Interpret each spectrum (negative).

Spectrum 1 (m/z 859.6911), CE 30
810.2488 (28), 803.4625 (29), 799.6700 (100, C46H92N2O6P-), 550.6308 (30), 394.8002 (28), 347.8280 (32), 322.7934 (36), 302.8299 (54), 168.0423 (55, C4H11NO4P-), 115.9199 (32), 89.9253 (26)
ID: Lipid: SM 42:1;O2 (C47H95N2O6P, [M+HCOO]-). Sum composition; the individual chains are not resolved. tR 17.9 min.

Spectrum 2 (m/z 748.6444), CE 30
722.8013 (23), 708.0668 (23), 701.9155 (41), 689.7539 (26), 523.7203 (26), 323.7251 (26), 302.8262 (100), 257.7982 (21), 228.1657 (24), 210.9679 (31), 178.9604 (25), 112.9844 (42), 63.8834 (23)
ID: Unknown. tR 18.6 min.

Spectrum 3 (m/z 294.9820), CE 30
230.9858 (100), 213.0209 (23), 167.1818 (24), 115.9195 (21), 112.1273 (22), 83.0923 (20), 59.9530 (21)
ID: No confident match or formula. tR 19.3 min.

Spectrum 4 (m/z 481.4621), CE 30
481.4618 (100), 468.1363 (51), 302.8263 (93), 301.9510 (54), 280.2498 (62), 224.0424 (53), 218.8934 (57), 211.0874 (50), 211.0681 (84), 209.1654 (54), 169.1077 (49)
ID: Unknown. tR 20.4 min.

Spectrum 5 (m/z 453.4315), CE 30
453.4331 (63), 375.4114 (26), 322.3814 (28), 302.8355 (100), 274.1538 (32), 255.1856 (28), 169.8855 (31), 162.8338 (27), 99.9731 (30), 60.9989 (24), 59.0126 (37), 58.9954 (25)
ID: No annotation. tR 21.5 min.

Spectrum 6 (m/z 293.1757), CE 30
240.1913 (37), 236.1051 (100, C13H16O4-•), 232.9329 (35), 221.1539 (56, C14H21O2-), 168.9367 (35)
ID: Ion formula C17H25O4-; adduct and structure open. Estimated probability 0.95. tR 21.9 min.

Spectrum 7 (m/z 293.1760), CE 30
236.1049 (100, C13H16O4-•), 221.1544 (67, C14H21O2-), 220.1470 (38, C14H20O2-•), 70.9980 (32), 65.0016 (34), 64.9745 (33), 63.0886 (34)
ID: C17H25O4-; most likely C17H26O4 as [M-H]-. No structure assigned. Estimated probability 0.93. tR 22.1 min.
Chance of each structure for C17H26O4 [M-H]-: CC(C)(C)C1=CC(O)(CCC(=O)O)C=C(C(C)(C)C)C1=O: 14% | not listed: 86%

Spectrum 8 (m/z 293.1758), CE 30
236.1054 (100, C13H16O4-•), 221.1541 (75, C14H21O2-), 214.0863 (29), 71.8836 (34)
ID: Ion formula C17H25O4-; adduct and structure open. Estimated probability 0.96. tR 22.8 min.

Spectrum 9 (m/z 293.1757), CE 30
236.1054 (71, C13H16O4-•), 221.1543 (100, C14H21O2-), 112.9845 (65), 76.9329 (53), 60.9621 (49)
ID: Ion formula C17H25O4-; adduct and structure open. Estimated probability 0.92. tR 23.0 min.

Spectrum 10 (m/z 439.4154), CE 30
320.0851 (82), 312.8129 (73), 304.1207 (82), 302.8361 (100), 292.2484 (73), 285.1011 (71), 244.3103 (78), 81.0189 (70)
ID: Not annotated. tR 24.2 min.

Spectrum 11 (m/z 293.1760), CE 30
289.0841 (46), 236.1051 (100, C13H16O4-•), 221.1545 (54, C14H21O2-), 119.9582 (40)
ID: Ion formula C17H25O4-; adduct and structure open. Estimated probability 0.93. tR 24.3 min.

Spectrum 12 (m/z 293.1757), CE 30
286.3509 (33), 236.1049 (95, C13H16O4-•), 221.1546 (100, C14H21O2-), 189.1319 (39), 117.9408 (29)
ID: Ion formula C17H25O4-; adduct and structure open. Estimated probability 0.97. tR 24.5 min.

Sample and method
Acquired on: Thermo Q Exactive HF-X Orbitrap
Study design: Hep3B liver cells expressing wild type or I148M mutant PNPLA3 were grown with or without oleic acid to study effects on the cellular lipidome. The design crosses genotype with oleic acid supplementation, with three biological replicates and technical injections each.
Run type: pooled QC
Method: data-dependent MS2, negative mode
Sample metadata: chromatography: Reversed phase; Thermo Accucore C30 (150 x 2.1mm,2.6um); material: Hep3B Cells
Project: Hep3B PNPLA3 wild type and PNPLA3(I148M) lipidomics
